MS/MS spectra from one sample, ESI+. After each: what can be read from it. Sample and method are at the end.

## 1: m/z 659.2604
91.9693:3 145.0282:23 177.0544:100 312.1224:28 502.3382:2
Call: Ion formula C36H39N2O10+; adduct and structure open. (p = 0.94). It comes off at 1.5 min.
Fragment ions: 145.0282: C9H5O2+; 177.0544: C10H9O3+; 312.1224: C18H18NO4+
Candidates for C18H19NO5 [2M+H]+, with the chance of each: N-trans-Feruloyloctopamine, COc1cc(C=CC(=O)NCC(O)c2ccc(O)cc2)ccc1O, p=0.30; not listed, p=0.70

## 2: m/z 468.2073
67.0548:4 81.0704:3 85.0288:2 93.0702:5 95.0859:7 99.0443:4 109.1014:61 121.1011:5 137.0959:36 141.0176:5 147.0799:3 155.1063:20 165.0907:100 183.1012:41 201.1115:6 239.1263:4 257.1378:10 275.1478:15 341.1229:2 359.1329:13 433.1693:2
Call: C19H34NO12+; most likely C19H30O12 as [M+NH4]+. No structure assigned. (p = 1.00). It comes off at 1.6 min.
Fragment ions: 67.0548: C5H7+; 93.0702: C7H9+; 95.0859: C7H11+; 109.1014: C8H13+; 121.1011: C9H13+; 137.0959: C9H13O+; 141.0176: C6H5O4+; 155.1063: C9H15O2+; 165.0907: C10H13O2+; 183.1012: C10H15O3+; 201.1115: C10H17O4+; 257.1378: C13H21O5+; 359.1329: C16H23O9+

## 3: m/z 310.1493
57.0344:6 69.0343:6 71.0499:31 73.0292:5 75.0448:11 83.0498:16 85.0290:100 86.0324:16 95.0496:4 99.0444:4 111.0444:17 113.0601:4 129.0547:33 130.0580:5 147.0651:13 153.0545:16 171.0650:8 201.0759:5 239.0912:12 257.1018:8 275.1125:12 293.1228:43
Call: Best ion formula, uncertain: C12H24NO8+. This ion alone may not settle the call. (p = 0.72). It comes off at 2.2 min.
Fragment ions: 57.0344: C3H5O+; 69.0343: C4H5O+; 71.0499: C4H7O+; 73.0292: C3H5O2+; 75.0448: C3H7O2+; 83.0498: C5H7O+; 85.0290: C4H5O2+; 95.0496: C6H7O+; 111.0444: C6H7O2+; 113.0601: C6H9O2+; 129.0547: C6H9O3+; 147.0651: C6H11O4+; 153.0545: C8H9O3+; 201.0759: C9H13O5+; 239.0912: C12H15O5+ (H9NO3 lost); 257.1018: C12H17O6+ (2 H2O + NH3 lost); 275.1125: C12H19O7+ (H2O + NH3 lost); 293.1228: C12H21O8+ (NH3 lost)

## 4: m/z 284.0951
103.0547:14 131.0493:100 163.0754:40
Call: Ion formula C13H18NO4S+; adduct and structure open. Likely class: Carboxylic acids and derivatives. (p = 1.00). It comes off at 1.0 min.
Fragment ions: 103.0547: C8H7+; 131.0493: C9H7O+; 163.0754: C10H11O2+

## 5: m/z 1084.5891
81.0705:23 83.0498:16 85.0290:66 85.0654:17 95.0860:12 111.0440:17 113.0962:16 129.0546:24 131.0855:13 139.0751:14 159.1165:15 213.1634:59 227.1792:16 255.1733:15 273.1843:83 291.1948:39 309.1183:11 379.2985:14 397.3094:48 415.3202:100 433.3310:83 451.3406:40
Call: C51H90NO23+; most likely C51H86O23 as [M+NH4]+. No structure assigned. Likely class: Steroids and steroid derivatives. (p = 0.92). It comes off at 2.0 min.
Fragment ions: 81.0705: C6H9+; 83.0498: C5H7O+; 85.0290: C4H5O2+; 85.0654: C5H9O+; 95.0860: C7H11+; 111.0440: C6H7O2+; 113.0962: C7H13O+; 129.0546: C6H9O3+; 131.0855: C10H11+; 139.0751: C8H11O2+; 159.1165: C12H15+; 213.1634: C16H21+; 227.1792: C17H23+; 273.1843: C18H25O2+; 291.1948: C18H27O3+; 309.1183: C12H21O9+; 379.2985: C27H39O+; 397.3094: C27H41O2+; 415.3202: C27H43O3+; 433.3310: C27H45O4+; 451.3406: C27H47O5+

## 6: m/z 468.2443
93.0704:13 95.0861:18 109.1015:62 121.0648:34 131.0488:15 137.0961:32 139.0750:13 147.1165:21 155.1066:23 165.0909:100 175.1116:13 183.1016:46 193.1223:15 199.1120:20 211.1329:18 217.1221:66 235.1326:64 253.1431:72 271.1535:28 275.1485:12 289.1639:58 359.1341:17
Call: C20H38NO11+; most likely C20H34O11 as [M+NH4]+. No structure assigned. (p = 0.97). It comes off at 1.5 min.
Fragment ions: 93.0704: C7H9+; 95.0861: C7H11+; 109.1015: C8H13+; 121.0648: C8H9O+; 131.0488: C9H7O+; 137.0961: C9H13O+; 139.0750: C8H11O2+; 147.1165: C11H15+; 155.1066: C9H15O2+; 165.0909: C10H13O2+; 175.1116: C12H15O+; 183.1016: C10H15O3+; 193.1223: C12H17O2+; 199.1120: C14H15O+; 211.1329: C12H19O3+; 217.1221: C14H17O2+; 235.1326: C14H19O3+; 253.1431: C14H21O4+; 271.1535: C14H23O5+; 275.1485: C13H23O6+; 289.1639: C14H25O6+
Candidates for C20H34O11 [M+NH4]+, with the chance of each: CC(CC=CCC(C)C(CC(=O)O)OC1OC(CO)C(O)C(O)C1O)C(O)CC(=O)O, p=0.36; not listed, p=0.64

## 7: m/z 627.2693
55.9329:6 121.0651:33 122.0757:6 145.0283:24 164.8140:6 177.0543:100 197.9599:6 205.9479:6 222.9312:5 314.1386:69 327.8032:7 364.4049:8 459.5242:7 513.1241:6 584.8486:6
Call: Ion formula C36H39N2O8+; adduct and structure open. Likely class: Phenols. (p = 1.00). It comes off at 2.0 min.
Fragment ions: 121.0651: C8H9O+; 145.0283: C9H5O2+; 177.0543: C10H9O3+; 314.1386: C18H20NO4+

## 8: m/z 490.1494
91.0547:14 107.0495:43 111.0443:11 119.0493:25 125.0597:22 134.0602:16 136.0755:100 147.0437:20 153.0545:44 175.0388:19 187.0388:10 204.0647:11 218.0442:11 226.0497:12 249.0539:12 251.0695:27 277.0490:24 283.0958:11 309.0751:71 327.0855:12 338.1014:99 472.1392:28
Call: Ion formula C27H24NO8+; adduct and structure open. (p = 0.91). It comes off at 1.6 min.
Fragment ions: 91.0547: C7H7+; 107.0495: C7H7O+; 111.0443: C6H7O2+; 119.0493: C8H7O+; 125.0597: C7H9O2+; 134.0602: C8H8NO+; 136.0755: C8H10NO+; 147.0437: C9H7O2+; 153.0545: C8H9O3+; 175.0388: C10H7O3+; 187.0388: C11H7O3+; 218.0442: C11H8NO4+; 226.0497: C13H8NO3+; 249.0539: C16H9O3+; 251.0695: C16H11O3+; 277.0490: C17H9O4+; 283.0958: C17H15O4+; 309.0751: C18H13O5+; 327.0855: C18H15O6+; 338.1014: C19H16NO5+; 472.1392: C27H22NO7+ (H2O lost)

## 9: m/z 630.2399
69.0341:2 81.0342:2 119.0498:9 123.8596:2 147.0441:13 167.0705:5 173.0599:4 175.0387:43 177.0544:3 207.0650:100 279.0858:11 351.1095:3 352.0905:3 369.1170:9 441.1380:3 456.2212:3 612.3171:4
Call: C28H40NO15+; most likely C28H36O15 as [M+NH4]+. No structure assigned. (p = 0.97). It comes off at 1.5 min.
Fragment ions: 119.0498: C8H7O+; 147.0441: C9H7O2+; 167.0705: C9H11O3+; 173.0599: C11H9O2+; 175.0387: C10H7O3+; 207.0650: C11H11O4+; 279.0858: C14H15O6+; 369.1170: C17H21O9+
Candidates for C28H36O15 [M+NH4]+, with the chance of each: COc1cc(C=CC(=O)OCC2OC(OC3OC=CC4(O)C(O)CC(C)(OC(C)=O)C34)C(O)C(O)C2O)cc(OC)c1O, p=0.10; not listed, p=0.90

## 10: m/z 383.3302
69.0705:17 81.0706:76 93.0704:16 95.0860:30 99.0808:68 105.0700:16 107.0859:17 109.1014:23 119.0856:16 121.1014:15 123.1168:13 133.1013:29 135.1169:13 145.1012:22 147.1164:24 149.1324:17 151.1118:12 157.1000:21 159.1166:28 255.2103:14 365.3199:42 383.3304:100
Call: Ion formula C27H43O+; adduct and structure open. Likely class: Steroids and steroid derivatives. (p = 1.00). It comes off at 2.3 min.
Fragment ions: 69.0705: C5H9+; 81.0706: C6H9+; 93.0704: C7H9+; 95.0860: C7H11+; 99.0808: C6H11O+; 105.0700: C8H9+; 107.0859: C8H11+; 109.1014: C8H13+; 119.0856: C9H11+; 121.1014: C9H13+; 123.1168: C9H15+; 133.1013: C10H13+; 135.1169: C10H15+; 145.1012: C11H13+; 147.1164: C11H15+; 149.1324: C11H17+; 151.1118: C10H15O+; 159.1166: C12H15+; 255.2103: C19H27+; 365.3199: C27H41+ (H2O lost); 383.3304: precursor

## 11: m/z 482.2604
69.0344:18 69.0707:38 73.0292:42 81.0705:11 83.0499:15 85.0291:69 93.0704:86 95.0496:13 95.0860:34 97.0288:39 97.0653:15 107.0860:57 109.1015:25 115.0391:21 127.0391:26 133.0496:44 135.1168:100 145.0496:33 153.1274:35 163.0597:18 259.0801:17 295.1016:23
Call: Level 3: related to the [M+NH4]+ ion of 2-[(2E)-4-hydroxy-3,7-dimethylocta-2,6-dienoxy]-6-(hydroxymethyl)oxane-3,4,5-triol, CC(C)=CCC(O)C(C)=CCOC1OC(CO)C(O)C(O)C1O, with +C5H8O4 (+132.0423 Da). Formula C21H36O11, [M+NH4]+. Likely change: a pentose added. The formula is firmer than the structure. It comes off at 1.8 min.
Fragment ions: 69.0344: C4H5O+; 69.0707: C5H9+; 73.0292: C3H5O2+; 81.0705: C6H9+; 83.0499: C5H7O+; 85.0291: C4H5O2+; 93.0704: C7H9+; 95.0496: C6H7O+; 95.0860: C7H11+; 97.0288: C5H5O2+; 97.0653: C6H9O+; 107.0860: C8H11+; 109.1015: C8H13+; 127.0391: C6H7O3+; 135.1168: C10H15+; 145.0496: C6H9O4+; 153.1274: C10H17O+; 163.0597: C6H11O5+; 295.1016: C11H19O9+

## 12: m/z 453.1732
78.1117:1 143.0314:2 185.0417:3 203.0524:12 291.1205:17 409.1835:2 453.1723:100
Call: C20H30NaO10+; most likely C20H30O10 as [M+Na]+. No structure assigned. (p = 0.97). It comes off at 1.8 min.
Fragment ions: 143.0314: C4H8NaO4+; 185.0417: C6H10NaO5+; 203.0524: C6H12NaO6+; 291.1205: C14H20NaO5+; 409.1835: C19H30NaO8+ (CO2 lost); 453.1723: precursor

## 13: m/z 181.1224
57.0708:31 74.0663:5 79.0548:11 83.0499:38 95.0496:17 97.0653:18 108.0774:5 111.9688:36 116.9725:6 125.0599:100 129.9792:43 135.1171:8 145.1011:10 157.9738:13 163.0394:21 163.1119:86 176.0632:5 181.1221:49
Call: Ion formula C11H17O2+; adduct and structure open. (p = 0.99). It comes off at 1.4 min.
Fragment ions: 57.0708: C4H9+; 79.0548: C6H7+; 83.0499: C5H7O+ (C6H10O lost); 95.0496: C6H7O+ (C5H10O lost); 97.0653: C6H9O+ (C5H8O lost); 125.0599: C7H9O2+ (C4H8 lost); 135.1171: C10H15+ (CH2O2 lost); 145.1011: C11H13+ (2 H2O lost); 163.1119: C11H15O+ (H2O lost); 181.1221: precursor

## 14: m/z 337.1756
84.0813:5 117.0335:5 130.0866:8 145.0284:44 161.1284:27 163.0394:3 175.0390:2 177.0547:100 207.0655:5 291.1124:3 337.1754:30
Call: C17H25N2O5+; most likely C17H24N2O5 as [M+H]+. No structure assigned. (p = 0.93). It comes off at 1.1 min.
Fragment ions: 84.0813: C5H10N+; 117.0335: C8H5O+; 130.0866: C6H12NO2+; 145.0284: C9H5O2+; 161.1284: C7H17N2O2+; 177.0547: C10H9O3+; 207.0655: C11H11O4+; 337.1754: precursor
Candidates for C17H24N2O5 [M+H]+, with the chance of each: CNC(CCCCNC(=O)C=Cc1ccc(O)c(OC)c1)C(=O)O (in silico), p=0.09; CNCCCCC(NC(=O)C=Cc1ccc(O)c(OC)c1)C(=O)O (in silico), p=0.06; not listed, p=0.85

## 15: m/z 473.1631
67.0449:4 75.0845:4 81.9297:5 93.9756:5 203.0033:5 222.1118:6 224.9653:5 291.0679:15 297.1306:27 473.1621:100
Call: C19H30NaO12+; most likely C19H30O12 as [M+Na]+. No structure assigned. This ion alone may not settle the call. (p = 0.93). It comes off at 1.6 min.
Fragment ions: 203.0033: C3H7O10+; 291.0679: C9H16NaO9+; 297.1306: C13H22NaO6+; 473.1621: precursor

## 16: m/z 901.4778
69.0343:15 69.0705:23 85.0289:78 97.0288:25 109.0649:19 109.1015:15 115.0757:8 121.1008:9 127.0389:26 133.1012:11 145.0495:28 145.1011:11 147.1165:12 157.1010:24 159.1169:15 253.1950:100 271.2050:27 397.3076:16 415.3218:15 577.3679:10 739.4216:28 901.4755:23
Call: Ion formula C45H73O18+; adduct and structure open. Likely class: Steroids and steroid derivatives. (p = 0.99). It comes off at 2.0 min.
Fragment ions: 69.0343: C4H5O+; 69.0705: C5H9+; 85.0289: C4H5O2+; 97.0288: C5H5O2+; 109.0649: C7H9O+; 109.1015: C8H13+; 115.0757: C6H11O2+; 121.1008: C9H13+; 127.0389: C6H7O3+; 133.1012: C10H13+; 145.0495: C6H9O4+; 145.1011: C11H13+; 147.1165: C11H15+; 157.1010: C12H13+; 159.1169: C12H15+; 253.1950: C19H25+; 271.2050: C19H27O+; 415.3218: C27H43O3+; 901.4755: precursor

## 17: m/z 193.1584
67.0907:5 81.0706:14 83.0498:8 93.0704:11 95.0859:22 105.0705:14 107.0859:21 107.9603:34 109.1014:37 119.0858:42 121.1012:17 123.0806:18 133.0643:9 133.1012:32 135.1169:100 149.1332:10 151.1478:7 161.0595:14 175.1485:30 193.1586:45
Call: Ion formula C13H21O+; adduct and structure open. (p = 1.00). It comes off at 2.2 min.
Fragment ions: 81.0706: C6H9+; 83.0498: C5H7O+; 93.0704: C7H9+; 95.0859: C7H11+ (C6H10O lost); 105.0705: C8H9+ (C5H12O lost); 107.0859: C8H11+ (C5H10O lost); 109.1014: C8H13+ (C5H8O lost); 119.0858: C9H11+ (C4H10O lost); 121.1012: C9H13+ (C4H8O lost); 123.0806: C8H11O+ (C5H10 lost); 133.1012: C10H13+ (C3H8O lost); 135.1169: C10H15+ (C3H6O lost); 149.1332: C11H17+ (C2H4O lost); 151.1478: C11H19+ (C2H2O lost); 175.1485: C13H19+ (H2O lost); 193.1586: precursor

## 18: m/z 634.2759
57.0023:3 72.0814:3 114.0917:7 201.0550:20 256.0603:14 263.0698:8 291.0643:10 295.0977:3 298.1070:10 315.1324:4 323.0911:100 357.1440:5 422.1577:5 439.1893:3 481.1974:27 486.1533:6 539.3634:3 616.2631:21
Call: C34H40N3O9+; most likely C34H39N3O9 as [M+H]+. No structure assigned. Likely class: Aryltetralin lignans. (p = 0.94). It comes off at 1.5 min.
Fragment ions: 114.0917: C6H12NO+; 201.0550: C12H9O3+; 256.0603: C14H10NO4+; 298.1070: C17H16NO4+; 323.0911: C19H15O5+; 357.1440: C19H21N2O5+; 422.1577: C19H24N3O8+; 481.1974: C26H29N2O7+
Candidates for C34H39N3O9 [M+H]+, with the chance of each: COc1cc(C2c3cc(O)c(OC)cc3C=C(C(=O)NCCCCNC(C)=O)C2C(=O)NCC(O)c2ccc(O)cc2)ccc1O (in silico), p=0.11; not listed, p=0.89

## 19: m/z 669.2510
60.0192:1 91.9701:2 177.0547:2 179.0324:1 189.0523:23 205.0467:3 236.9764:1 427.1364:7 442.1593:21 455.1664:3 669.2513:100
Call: C33H42NaO13+; most likely C33H42O13 as [M+Na]+. No structure assigned. Likely class: Furanoid lignans. (p = 0.97). It comes off at 2.0 min.
Fragment ions: 177.0547: C10H9O3+; 179.0324: C7H8NaO4+; 189.0523: C9H10NaO3+; 205.0467: C9H10NaO4+; 427.1364: C21H24NaO8+; 442.1593: C22H27NaO8+•; 455.1664: C23H28NaO8+; 669.2513: precursor
Candidates for C33H42O13 [M+Na]+, with the chance of each: COc1cc(CC2COC(c3cc(OC)c(OC(CO)C(O)c4cc(OC)c(O)c(OC)c4)c(OC)c3)C2CO)cc(OC)c1O (in silico), p=0.13; not listed, p=0.87

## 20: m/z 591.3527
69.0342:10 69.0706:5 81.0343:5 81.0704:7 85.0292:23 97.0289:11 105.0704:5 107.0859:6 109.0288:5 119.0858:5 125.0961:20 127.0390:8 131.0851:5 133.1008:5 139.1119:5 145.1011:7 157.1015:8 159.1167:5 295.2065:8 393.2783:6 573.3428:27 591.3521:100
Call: Ion formula C33H51O9+; adduct and structure open. Likely class: Steroids and steroid derivatives. (p = 1.00). It comes off at 2.1 min.
Fragment ions: 69.0342: C4H5O+; 69.0706: C5H9+; 81.0343: C5H5O+; 81.0704: C6H9+; 85.0292: C4H5O2+; 97.0289: C5H5O2+; 105.0704: C8H9+; 107.0859: C8H11+; 109.0288: C6H5O2+; 119.0858: C9H11+; 125.0961: C8H13O+; 127.0390: C6H7O3+; 131.0851: C10H11+; 133.1008: C10H13+; 139.1119: C9H15O+; 145.1011: C11H13+; 157.1015: C12H13+; 159.1167: C12H15+; 295.2065: C21H27O+; 393.2783: C27H37O2+; 573.3428: C33H49O8+ (H2O lost); 591.3521: precursor

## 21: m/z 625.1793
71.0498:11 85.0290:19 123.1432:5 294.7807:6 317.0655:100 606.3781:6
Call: Ion formula C28H33O16+; adduct and structure open. Likely class: Flavonoids. (p = 1.00). It comes off at 1.6 min.
Fragment ions: 71.0498: C4H7O+; 85.0290: C4H5O2+; 317.0655: C16H13O7+

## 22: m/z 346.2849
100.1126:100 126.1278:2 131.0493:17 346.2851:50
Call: C21H36N3O+; most likely C21H35N3O as [M+H]+. No structure assigned. (p = 0.98). It comes off at 1.0 min.
Fragment ions: 100.1126: C6H14N+; 131.0493: C9H7O+; 346.2851: precursor
Candidates for C21H35N3O [M+H]+, with the chance of each: CN(C)CCCCN(CCCCN(C)C)C(=O)C=Cc1ccccc1 (in silico), p=0.21; not listed, p=0.79

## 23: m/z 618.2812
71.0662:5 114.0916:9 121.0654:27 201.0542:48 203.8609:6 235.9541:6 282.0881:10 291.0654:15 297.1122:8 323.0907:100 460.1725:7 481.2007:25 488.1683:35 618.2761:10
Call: C34H40N3O8+; most likely C34H39N3O8 as [M+H]+. No structure assigned. (p = 1.00). It comes off at 1.8 min.
Fragment ions: 114.0916: C6H12NO+; 121.0654: C8H9O+; 201.0542: C12H9O3+; 282.0881: C15H12N3O3+; 291.0654: C18H11O4+; 297.1122: C18H17O4+; 460.1725: C22H26N3O8+; 618.2761: precursor

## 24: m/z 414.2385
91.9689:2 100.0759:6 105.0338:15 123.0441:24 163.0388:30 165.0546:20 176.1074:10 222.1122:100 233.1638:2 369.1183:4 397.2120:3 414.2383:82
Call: C23H32N3O4+; most likely C23H31N3O4 as [M+H]+. No structure assigned. Likely class: Benzene and substituted derivatives. (p = 0.89). It comes off at 1.3 min.
Fragment ions: 100.0759: C5H10NO+; 105.0338: C7H5O+; 123.0441: C7H7O2+; 163.0388: C9H7O3+; 165.0546: C9H9O3+; 176.1074: C11H14NO+; 222.1122: C12H16NO3+; 414.2383: precursor
Candidates for C23H31N3O4 [M+H]+, with the chance of each: O=C(CCc1ccc(O)c(O)c1)NCCCNCCCCNC(=O)c1ccccc1 (in silico), p=0.20; not listed, p=0.80

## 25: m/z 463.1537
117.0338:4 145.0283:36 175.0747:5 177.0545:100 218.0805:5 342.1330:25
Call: C22H27N2O7S+; most likely C22H26N2O7S as [M+H]+. No structure assigned. Likely class: Carboxylic acids and derivatives. (p = 0.93). It comes off at 1.3 min.
Fragment ions: 145.0283: C9H5O2+; 177.0545: C10H9O3+; 218.0805: C12H12NO3+; 342.1330: C19H20NO5+
Candidates for C22H26N2O7S [M+H]+, with the chance of each: COc1cc(C=CC(=O)NCC(SCC(N)C(=O)O)c2ccc(O)c(OC)c2)ccc1O (in silico), p=0.14; not listed, p=0.86

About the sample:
Organism or sample type: Solanum tuberosum
Mass spectrometer: Orbitrap
Extract: methanol with 1% acetic acid
Material: tuber skin (periderm)
